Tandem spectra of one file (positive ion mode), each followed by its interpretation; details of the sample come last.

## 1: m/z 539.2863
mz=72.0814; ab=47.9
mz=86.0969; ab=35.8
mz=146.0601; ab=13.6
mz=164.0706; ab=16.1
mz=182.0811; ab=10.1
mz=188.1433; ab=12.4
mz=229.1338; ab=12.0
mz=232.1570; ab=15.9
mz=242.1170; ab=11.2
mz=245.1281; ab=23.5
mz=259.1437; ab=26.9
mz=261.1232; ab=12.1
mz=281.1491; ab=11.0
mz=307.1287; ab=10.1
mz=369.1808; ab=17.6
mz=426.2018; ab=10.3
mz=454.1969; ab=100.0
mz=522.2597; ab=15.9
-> Likely formula C29H38N4O6 ([M+H]+, ion C29H39N4O6+). Estimated probability 0.93. RT 266 s.
Assigned peaks: 522.2597 = C29H36N3O6+ loss of NH3 | 454.1969 = C24H28N3O6+ loss of C5H11N | 426.2018 = C23H28N3O5+ | 369.1808 = C21H25N2O4+ | 307.1287 = C15H19N2O5+ | 281.1491 = C14H21N2O4+ | 261.1232 = C14H17N2O3+ | 259.1437 = C15H19N2O2+ | 245.1281 = C14H17N2O2+ | 242.1170 = C15H16NO2+ | 232.1570 = C14H20N2O+• | 229.1338 = C14H17N2O+ | 188.1433 = C13H18N+ | 182.0811 = C9H12NO3+ | 164.0706 = C9H10NO2+ | 146.0601 = C9H8NO+ | 86.0969 = C5H12N+ | 72.0814 = C4H10N+

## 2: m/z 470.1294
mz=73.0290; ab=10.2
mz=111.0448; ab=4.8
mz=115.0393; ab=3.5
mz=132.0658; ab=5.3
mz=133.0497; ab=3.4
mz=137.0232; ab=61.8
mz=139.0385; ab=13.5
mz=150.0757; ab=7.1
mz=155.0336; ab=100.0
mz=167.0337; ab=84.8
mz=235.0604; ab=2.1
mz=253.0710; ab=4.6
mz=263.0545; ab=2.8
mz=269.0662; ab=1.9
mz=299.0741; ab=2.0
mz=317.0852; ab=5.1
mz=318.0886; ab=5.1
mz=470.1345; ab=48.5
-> Likely formula C20H20O12 ([M+NH4]+, ion C20H24NO12+). Estimated probability 0.92. RT 244 s.
Assigned peaks: 470.1345 = precursor | 253.0710 = C12H13O6+ | 167.0337 = C8H7O4+ | 155.0336 = C7H7O4+ | 150.0757 = C5H12NO4+ | 139.0385 = C7H7O3+ | 137.0232 = C7H5O3+ | 111.0448 = C6H7O2+ | 73.0290 = C3H5O2+

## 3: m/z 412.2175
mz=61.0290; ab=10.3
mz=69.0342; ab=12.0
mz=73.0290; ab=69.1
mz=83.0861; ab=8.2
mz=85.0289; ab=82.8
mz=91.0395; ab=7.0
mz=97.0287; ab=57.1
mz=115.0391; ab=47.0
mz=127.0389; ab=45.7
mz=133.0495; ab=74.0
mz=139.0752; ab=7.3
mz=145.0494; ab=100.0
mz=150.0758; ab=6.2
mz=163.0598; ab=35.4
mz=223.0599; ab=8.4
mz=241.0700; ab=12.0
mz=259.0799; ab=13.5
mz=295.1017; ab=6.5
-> [M+NH4]+, C17H30O10, CCC=CCCOC1OC(COC2OCC(O)C(O)C2O)C(O)C(O)C1O, 3-Hexenylvicianoside [level 2] Isomers are not excluded. Belongs to Lipids and lipid-like molecules > Fatty Acyls. RT 249 s.
Assigned peaks: 295.1017 = C11H19O9+ | 223.0599 = C11H11O5+ | 163.0598 = C6H11O5+ | 150.0758 = C5H12NO4+ | 145.0494 = C6H9O4+ | 139.0752 = C8H11O2+ | 133.0495 = C5H9O4+ | 127.0389 = C6H7O3+ | 115.0391 = C5H7O3+ | 97.0287 = C5H5O2+ | 91.0395 = C3H7O3+ | 85.0289 = C4H5O2+ | 83.0861 = C6H11+ | 73.0290 = C3H5O2+ | 69.0342 = C4H5O+ | 61.0290 = C2H5O2+

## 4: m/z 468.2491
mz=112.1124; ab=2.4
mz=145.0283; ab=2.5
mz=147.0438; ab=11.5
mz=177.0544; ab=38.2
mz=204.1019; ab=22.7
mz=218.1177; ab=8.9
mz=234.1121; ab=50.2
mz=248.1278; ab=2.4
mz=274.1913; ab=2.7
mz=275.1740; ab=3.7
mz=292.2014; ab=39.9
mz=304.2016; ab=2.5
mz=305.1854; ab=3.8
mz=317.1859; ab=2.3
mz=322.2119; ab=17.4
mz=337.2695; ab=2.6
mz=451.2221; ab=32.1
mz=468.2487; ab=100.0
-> Ion formula C26H34N3O5+; adduct and structure open. Estimated probability 1.00. RT 264 s.
Assigned peaks: 468.2487 = precursor | 451.2221 = C26H31N2O5+ loss of NH3 | 322.2119 = C17H28N3O3+ | 317.1859 = C18H25N2O3+ | 305.1854 = C17H25N2O3+ | 304.2016 = C17H26N3O2+ | 292.2014 = C16H26N3O2+ | 274.1913 = C16H24N3O+ | 248.1278 = C14H18NO3+ | 234.1121 = C13H16NO3+ | 218.1177 = C13H16NO2+ | 204.1019 = C12H14NO2+ | 177.0544 = C10H9O3+ | 147.0438 = C9H7O2+ | 145.0283 = C9H5O2+ | 112.1124 = C7H14N+

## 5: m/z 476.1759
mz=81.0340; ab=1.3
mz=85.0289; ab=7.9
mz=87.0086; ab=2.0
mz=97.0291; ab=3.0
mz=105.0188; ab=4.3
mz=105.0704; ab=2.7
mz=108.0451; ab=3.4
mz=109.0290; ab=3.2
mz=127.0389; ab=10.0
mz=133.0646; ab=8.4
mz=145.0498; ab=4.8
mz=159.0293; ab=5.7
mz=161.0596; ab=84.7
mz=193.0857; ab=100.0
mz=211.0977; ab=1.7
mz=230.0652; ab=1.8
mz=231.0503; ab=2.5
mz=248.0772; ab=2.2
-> Likely formula C20H26O12 ([M+NH4]+, ion C20H30NO12+). Class: Organooxygen compounds. Estimated probability 0.99. RT 234 s.
Assigned peaks: 193.0857 = C11H13O3+ | 161.0596 = C10H9O2+ | 159.0293 = C6H7O5+ | 145.0498 = C6H9O4+ | 133.0646 = C9H9O+ | 127.0389 = C6H7O3+ | 105.0188 = C3H5O4+ | 85.0289 = C4H5O2+
Chance of each structure for C20H26O12 [M+NH4]+: COc1cc(C=CCO)cc(OC)c1OC1OC(COC(=O)CC(=O)O)C(O)C(O)C1O (in silico): 0.20 | other: 0.80

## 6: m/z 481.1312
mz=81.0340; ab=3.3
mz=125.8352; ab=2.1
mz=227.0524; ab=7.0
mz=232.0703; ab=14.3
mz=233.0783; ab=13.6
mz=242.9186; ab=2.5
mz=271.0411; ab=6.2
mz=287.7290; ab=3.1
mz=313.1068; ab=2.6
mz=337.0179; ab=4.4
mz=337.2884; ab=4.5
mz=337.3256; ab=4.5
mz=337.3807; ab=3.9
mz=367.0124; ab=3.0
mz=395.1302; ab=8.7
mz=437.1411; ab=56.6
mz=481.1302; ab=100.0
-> Likely formula C20H26O12 ([M+Na]+, ion C20H26NaO12+). Class: Organooxygen compounds. Estimated probability 0.94. RT 234 s.
Assigned peaks: 481.1302 = precursor | 437.1411 = C19H26NaO10+ loss of CO2 | 395.1302 = C17H24NaO9+ loss of C3H2O3 | 313.1068 = C18H17O5+ | 233.0783 = C11H14NaO4+ | 232.0703 = C11H13NaO4+• | 227.0524 = C8H12NaO6+ | 81.0340 = C5H5O+
Chance of each structure for C20H26O12 [M+Na]+: COc1cc(C=CCO)cc(OC)c1OC1OC(COC(=O)CC(=O)O)C(O)C(O)C1O (in silico): 0.20 | other: 0.80

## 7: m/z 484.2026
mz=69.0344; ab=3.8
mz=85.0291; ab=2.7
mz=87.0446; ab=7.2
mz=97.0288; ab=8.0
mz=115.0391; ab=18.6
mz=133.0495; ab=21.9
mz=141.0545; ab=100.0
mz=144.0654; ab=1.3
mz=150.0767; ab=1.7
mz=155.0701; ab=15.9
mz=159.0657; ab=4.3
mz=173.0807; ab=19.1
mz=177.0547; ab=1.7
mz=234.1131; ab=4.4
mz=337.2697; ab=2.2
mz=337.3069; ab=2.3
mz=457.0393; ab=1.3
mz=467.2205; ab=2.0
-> Likely formula C19H30O13 ([M+NH4]+, ion C19H34NO13+). Estimated probability 0.97. RT 251 s.
Assigned peaks: 234.1131 = C13H16NO3+ | 173.0807 = C8H13O4+ | 159.0657 = C7H11O4+ | 155.0701 = C8H11O3+ | 141.0545 = C7H9O3+ | 133.0495 = C5H9O4+ | 115.0391 = C5H7O3+ | 97.0288 = C5H5O2+ | 87.0446 = C4H7O2+

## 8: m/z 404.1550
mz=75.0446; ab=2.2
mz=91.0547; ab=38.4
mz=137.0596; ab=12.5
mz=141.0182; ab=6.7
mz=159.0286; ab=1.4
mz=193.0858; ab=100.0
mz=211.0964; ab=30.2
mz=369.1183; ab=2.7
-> Likely formula C17H22O10 ([M+NH4]+, ion C17H26NO10+). Class: Organooxygen compounds. Estimated probability 1.00. RT 267 s.
Assigned peaks: 211.0964 = C11H15O4+ | 193.0858 = C11H13O3+ | 141.0182 = C6H5O4+ | 137.0596 = C8H9O2+ | 91.0547 = C7H7+
Chance of each structure for C17H22O10 [M+NH4]+: O=C(Cc1ccccc1)OCC(CO)OC1OC(C(=O)O)C(O)C(O)C1O (in silico): 0.07 | O=C(Cc1ccccc1)OCC(O)COC1OC(C(=O)O)C(O)C(O)C1O (in silico): 0.04 | other: 0.89

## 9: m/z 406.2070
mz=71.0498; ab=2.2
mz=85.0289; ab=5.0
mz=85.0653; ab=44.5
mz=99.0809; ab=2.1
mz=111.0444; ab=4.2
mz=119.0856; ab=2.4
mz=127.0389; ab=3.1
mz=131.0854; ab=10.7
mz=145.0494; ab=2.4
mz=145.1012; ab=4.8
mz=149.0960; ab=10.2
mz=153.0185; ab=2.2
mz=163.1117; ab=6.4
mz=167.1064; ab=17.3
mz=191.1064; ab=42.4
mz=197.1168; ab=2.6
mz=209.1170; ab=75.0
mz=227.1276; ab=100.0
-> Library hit: 12:4+3O fatty acyl hexoside; C18H28O9; [M+NH4]+; O=C(O)CC1CCC(=O)C1CC=CCCOC1OC(CO)C(O)C(O)C1O. No standard was run, so an isomer is possible. (Fatty Acyls). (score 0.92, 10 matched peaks). RT 232 s.
Assigned peaks: 227.1276 = C12H19O4+ | 209.1170 = C12H17O3+ | 197.1168 = C11H17O3+ | 191.1064 = C12H15O2+ | 167.1064 = C10H15O2+ | 163.1117 = C11H15O+ | 149.0960 = C10H13O+ | 145.1012 = C11H13+ | 145.0494 = C6H9O4+ | 131.0854 = C10H11+ | 127.0389 = C6H7O3+ | 111.0444 = C6H7O2+ | 99.0809 = C6H11O+ | 85.0653 = C5H9O+ | 85.0289 = C4H5O2+ | 71.0498 = C4H7O+

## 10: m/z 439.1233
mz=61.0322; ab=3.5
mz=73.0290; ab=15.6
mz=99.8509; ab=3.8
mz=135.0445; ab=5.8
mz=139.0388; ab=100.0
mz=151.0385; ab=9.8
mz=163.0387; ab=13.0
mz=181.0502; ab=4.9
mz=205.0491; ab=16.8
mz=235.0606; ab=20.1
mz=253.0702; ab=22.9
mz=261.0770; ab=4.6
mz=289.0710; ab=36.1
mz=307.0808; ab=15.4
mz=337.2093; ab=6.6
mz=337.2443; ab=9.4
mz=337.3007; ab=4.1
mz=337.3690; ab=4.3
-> Likely formula C20H22O11 ([M+H]+, ion C20H23O11+). Class: Flavonoids. Estimated probability 0.98. RT 199 s.
Assigned peaks: 307.0808 = C15H15O7+ | 289.0710 = C15H13O6+ | 253.0702 = C12H13O6+ | 235.0606 = C12H11O5+ | 205.0491 = C11H9O4+ | 181.0502 = C9H9O4+ | 163.0387 = C9H7O3+ | 151.0385 = C8H7O3+ | 139.0388 = C7H7O3+ | 135.0445 = C8H7O2+ | 73.0290 = C3H5O2+
Chance of each structure for C20H22O11 [M+H]+: Loquatoside, Oc1cc(O)c2c(c1)OC(c1ccc(O)c(O)c1)C(OC1OCC(O)C(O)C1O)C2O: 0.06 | Oc1cc(O)c2c(c1)OC(c1cc(O)c(O)c(O)c1)C(OC1OCC(O)C(O)C1O)C2 (in silico): 0.04 | other: 0.90

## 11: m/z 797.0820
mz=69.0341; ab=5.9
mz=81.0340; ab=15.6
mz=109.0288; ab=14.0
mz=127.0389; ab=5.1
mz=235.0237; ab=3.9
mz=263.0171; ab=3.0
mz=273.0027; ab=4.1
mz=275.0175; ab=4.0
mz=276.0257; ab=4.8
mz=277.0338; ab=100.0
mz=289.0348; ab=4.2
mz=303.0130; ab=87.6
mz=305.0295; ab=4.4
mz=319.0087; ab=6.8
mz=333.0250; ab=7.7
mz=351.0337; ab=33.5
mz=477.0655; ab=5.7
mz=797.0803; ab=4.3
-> Ion formula C35H25O22+; adduct and structure open. Class: Tannins. Estimated probability 0.96. RT 259 s.
Assigned peaks: 797.0803 = precursor | 477.0655 = C21H17O13+ | 333.0250 = C15H9O9+ | 305.0295 = C14H9O8+ | 289.0348 = C14H9O7+ | 277.0338 = C13H9O7+ | 127.0389 = C6H7O3+ | 109.0288 = C6H5O2+ | 81.0340 = C5H5O+ | 69.0341 = C4H5O+

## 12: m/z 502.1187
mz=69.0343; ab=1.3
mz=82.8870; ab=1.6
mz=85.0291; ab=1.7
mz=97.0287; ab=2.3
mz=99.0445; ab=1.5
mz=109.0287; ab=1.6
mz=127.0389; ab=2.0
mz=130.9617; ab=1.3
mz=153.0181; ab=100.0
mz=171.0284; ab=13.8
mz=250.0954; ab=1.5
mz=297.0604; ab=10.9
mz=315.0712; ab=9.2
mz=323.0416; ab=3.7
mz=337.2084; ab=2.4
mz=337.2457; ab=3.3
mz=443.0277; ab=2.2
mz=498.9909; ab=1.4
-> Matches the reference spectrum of [3,4,5-trihydroxy-6-(3,4,5-trihydroxybenzoyl)oxyoxan-2-yl]methyl 3,4,5-trihydroxybenzoate. Formula C20H20O14, ion [M+NH4]+, structure O=C(OCC1OC(OC(=O)c2cc(O)c(O)c(O)c2)C(O)C(O)C1O)c1cc(O)c(O)c(O)c1. Stereochemistry is not determined. (Phenylpropanoids and polyketides > Tannins). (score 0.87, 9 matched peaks). RT 194 s.
Assigned peaks: 315.0712 = C13H15O9+ | 297.0604 = C13H13O8+ | 171.0284 = C7H7O5+ | 153.0181 = C7H5O4+ | 127.0389 = C6H7O3+ | 109.0287 = C6H5O2+ | 99.0445 = C5H7O2+ | 97.0287 = C5H5O2+ | 85.0291 = C4H5O2+

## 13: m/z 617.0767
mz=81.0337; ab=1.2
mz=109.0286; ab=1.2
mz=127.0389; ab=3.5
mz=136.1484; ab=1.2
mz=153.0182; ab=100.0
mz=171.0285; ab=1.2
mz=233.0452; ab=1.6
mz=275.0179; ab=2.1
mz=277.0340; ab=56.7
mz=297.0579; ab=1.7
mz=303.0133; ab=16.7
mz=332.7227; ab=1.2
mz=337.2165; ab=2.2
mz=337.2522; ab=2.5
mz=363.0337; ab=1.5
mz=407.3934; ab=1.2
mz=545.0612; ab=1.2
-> Ion formula C27H21O17+; adduct and structure open. Class: Tannins. Estimated probability 0.99. RT 201 s.
Assigned peaks: 277.0340 = C13H9O7+ | 153.0182 = C7H5O4+

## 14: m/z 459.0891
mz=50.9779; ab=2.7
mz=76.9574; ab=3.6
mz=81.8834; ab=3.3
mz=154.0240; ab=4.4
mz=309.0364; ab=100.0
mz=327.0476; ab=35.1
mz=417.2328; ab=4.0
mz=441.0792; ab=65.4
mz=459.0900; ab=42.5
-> Ion formula probably C20H20NaO11+. Estimated probability 0.58. RT 212 s.
Assigned peaks: 459.0900 = precursor | 441.0792 = C20H18NaO10+ loss of H2O | 327.0476 = C15H12NaO7+ | 309.0364 = C15H10NaO6+

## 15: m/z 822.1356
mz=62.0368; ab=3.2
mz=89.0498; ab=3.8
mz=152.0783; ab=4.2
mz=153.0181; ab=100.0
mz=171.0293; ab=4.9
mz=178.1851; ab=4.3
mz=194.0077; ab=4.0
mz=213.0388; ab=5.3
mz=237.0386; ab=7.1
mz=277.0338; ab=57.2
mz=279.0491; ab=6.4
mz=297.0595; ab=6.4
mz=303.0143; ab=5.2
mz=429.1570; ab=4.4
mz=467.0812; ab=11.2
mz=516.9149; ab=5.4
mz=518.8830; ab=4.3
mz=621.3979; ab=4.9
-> Likely formula C34H28O23 ([M+NH4]+, ion C34H32NO23+). Estimated probability 0.96. RT 199 s.
Assigned peaks: 467.0812 = C20H19O13+ | 279.0491 = C13H11O7+ | 277.0338 = C13H9O7+ | 237.0386 = C11H9O6+ | 213.0388 = C9H9O6+ | 171.0293 = C7H7O5+ | 153.0181 = C7H5O4+

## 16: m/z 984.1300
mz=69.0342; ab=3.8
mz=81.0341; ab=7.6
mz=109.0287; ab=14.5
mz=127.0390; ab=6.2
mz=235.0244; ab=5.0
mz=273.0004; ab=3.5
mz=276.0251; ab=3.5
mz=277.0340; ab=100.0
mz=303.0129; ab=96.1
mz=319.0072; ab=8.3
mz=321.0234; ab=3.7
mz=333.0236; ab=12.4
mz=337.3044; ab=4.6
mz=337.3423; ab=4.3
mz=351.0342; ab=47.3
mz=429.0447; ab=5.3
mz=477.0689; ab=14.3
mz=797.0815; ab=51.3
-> Ion formula C42H34NO27+; adduct and structure open. Class: Tannins. Estimated probability 0.98. RT 259 s.
Assigned peaks: 797.0815 = C35H25O22+ | 429.0447 = C20H13O11+ | 351.0342 = C15H11O10+ | 333.0236 = C15H9O9+ | 277.0340 = C13H9O7+ | 235.0244 = C11H7O6+ | 127.0390 = C6H7O3+ | 109.0287 = C6H5O2+ | 81.0341 = C5H5O+
Chance of each structure for C42H30O27 [M+NH4]+: COC(=O)C(=O)CC1C(=O)OC2C3COC(=O)c4cc(O)c(O)c(O)c4-c4c(cc(O)c(O)c4O)C(=O)OC2C(OC(=O)c2cc(O)c(O)c4c2C1C(=O)O4)C(OC(=O)c1cc(O)c(O)c(O)c1)O3: 0.08 | COC(=O)C1(O)C(=O)C2=C3C(=O)OC(C2O)C(C2OC(=O)c4cc(O)c(O)c(O)c4-c4c(cc(O)c(O)c4O)C(=O)OCC2OC(=O)c2cc(O)c(O)c(O)c2)OC(=O)c2cc(O)c(O)c(O)c2C31: 0.04 | other: 0.88

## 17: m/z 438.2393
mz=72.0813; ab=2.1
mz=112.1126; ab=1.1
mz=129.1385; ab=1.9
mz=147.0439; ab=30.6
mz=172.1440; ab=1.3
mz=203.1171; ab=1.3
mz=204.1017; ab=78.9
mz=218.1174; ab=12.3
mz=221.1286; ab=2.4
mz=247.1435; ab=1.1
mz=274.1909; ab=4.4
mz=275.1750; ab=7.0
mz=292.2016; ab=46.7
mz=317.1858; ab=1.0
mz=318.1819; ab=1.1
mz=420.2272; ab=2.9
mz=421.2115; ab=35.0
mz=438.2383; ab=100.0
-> Ion formula C25H32N3O4+; adduct and structure open. Estimated probability 1.00. RT 262 s.
Assigned peaks: 438.2383 = precursor | 421.2115 = C25H29N2O4+ loss of NH3 | 292.2016 = C16H26N3O2+ | 275.1750 = C16H23N2O2+ | 274.1909 = C16H24N3O+ | 218.1174 = C13H16NO2+ | 204.1017 = C12H14NO2+ | 147.0439 = C9H7O2+

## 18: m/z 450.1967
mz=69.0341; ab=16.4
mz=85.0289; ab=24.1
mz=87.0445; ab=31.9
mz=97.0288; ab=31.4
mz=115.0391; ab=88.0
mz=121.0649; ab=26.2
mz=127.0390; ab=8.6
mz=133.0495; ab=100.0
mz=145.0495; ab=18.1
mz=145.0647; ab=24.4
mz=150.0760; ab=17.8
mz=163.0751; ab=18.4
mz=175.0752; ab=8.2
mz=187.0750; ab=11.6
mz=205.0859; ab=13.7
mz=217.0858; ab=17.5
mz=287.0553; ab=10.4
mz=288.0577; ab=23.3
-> osmanthuside H, OCC1(O)COC(OCC2OC(OCCc3ccc(O)cc3)C(O)C(O)C2O)C1O or a close isomer (C19H28O11, [M+NH4]+). Class: Phenols. Estimated probability 0.92. RT 201 s.
Assigned peaks: 217.0858 = C13H13O3+ | 205.0859 = C12H13O3+ | 187.0750 = C12H11O2+ | 175.0752 = C11H11O2+ | 163.0751 = C10H11O2+ | 150.0760 = C5H12NO4+ | 145.0647 = C10H9O+ | 145.0495 = C6H9O4+ | 133.0495 = C5H9O4+ | 127.0390 = C6H7O3+ | 121.0649 = C8H9O+ | 115.0391 = C5H7O3+ | 97.0288 = C5H5O2+ | 87.0445 = C4H7O2+ | 85.0289 = C4H5O2+ | 69.0341 = C4H5O+

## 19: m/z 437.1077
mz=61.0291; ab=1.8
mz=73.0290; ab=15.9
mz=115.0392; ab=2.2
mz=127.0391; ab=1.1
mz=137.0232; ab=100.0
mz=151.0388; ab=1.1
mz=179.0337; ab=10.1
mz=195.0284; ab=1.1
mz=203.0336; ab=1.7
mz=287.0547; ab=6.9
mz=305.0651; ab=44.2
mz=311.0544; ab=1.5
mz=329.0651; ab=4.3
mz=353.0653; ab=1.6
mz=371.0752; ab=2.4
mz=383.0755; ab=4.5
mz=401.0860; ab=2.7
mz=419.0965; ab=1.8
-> Likely formula C20H20O11 ([M+H]+, ion C20H21O11+). Estimated probability 0.98. RT 231 s.
Assigned peaks: 383.0755 = C20H15O8+ loss of 3 H2O | 329.0651 = C17H13O7+ | 305.0651 = C15H13O7+ | 287.0547 = C15H11O6+ | 179.0337 = C9H7O4+ | 137.0232 = C7H5O3+ | 73.0290 = C3H5O2+
Chance of each structure for C20H20O11 [M+H]+: Oc1cc(O)c2c(c1)OC(c1cc(O)c(O)c(O)c1)C(OC1OCC(O)C(O)C1O)=C2: 0.06 | O=C1c2ccc(O)cc2OC(c2cc(O)c(O)c(O)c2)C1OC1OCC(O)C(O)C1O (in silico): 0.06 | other: 0.88

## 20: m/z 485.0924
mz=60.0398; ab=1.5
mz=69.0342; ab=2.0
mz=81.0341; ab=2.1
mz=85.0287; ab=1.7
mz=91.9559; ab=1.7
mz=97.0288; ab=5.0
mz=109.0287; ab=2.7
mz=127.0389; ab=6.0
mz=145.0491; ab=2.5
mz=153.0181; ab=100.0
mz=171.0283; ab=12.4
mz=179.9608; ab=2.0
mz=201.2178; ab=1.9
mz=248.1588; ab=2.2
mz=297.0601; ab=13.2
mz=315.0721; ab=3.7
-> [3,4,5-trihydroxy-6-(3,4,5-trihydroxybenzoyl)oxyoxan-2-yl]methyl 3,4,5-trihydroxybenzoate, C20H20O14, [M+H]+, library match (level 2). SMILES O=C(OCC1OC(OC(=O)c2cc(O)c(O)c(O)c2)C(O)C(O)C1O)c1cc(O)c(O)c(O)c1 No standard was run, so an isomer is possible. Class: Phenylpropanoids and polyketides / Tannins. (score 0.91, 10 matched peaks). RT 206 s.
Assigned peaks: 315.0721 = C13H15O9+ | 297.0601 = C13H13O8+ | 171.0283 = C7H7O5+ | 153.0181 = C7H5O4+ | 145.0491 = C6H9O4+ | 127.0389 = C6H7O3+ | 109.0287 = C6H5O2+ | 97.0288 = C5H5O2+ | 85.0287 = C4H5O2+ | 81.0341 = C5H5O+

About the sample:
Species: Euphorbia milii var. splendens
MS platform: Orbitrap Fusion
This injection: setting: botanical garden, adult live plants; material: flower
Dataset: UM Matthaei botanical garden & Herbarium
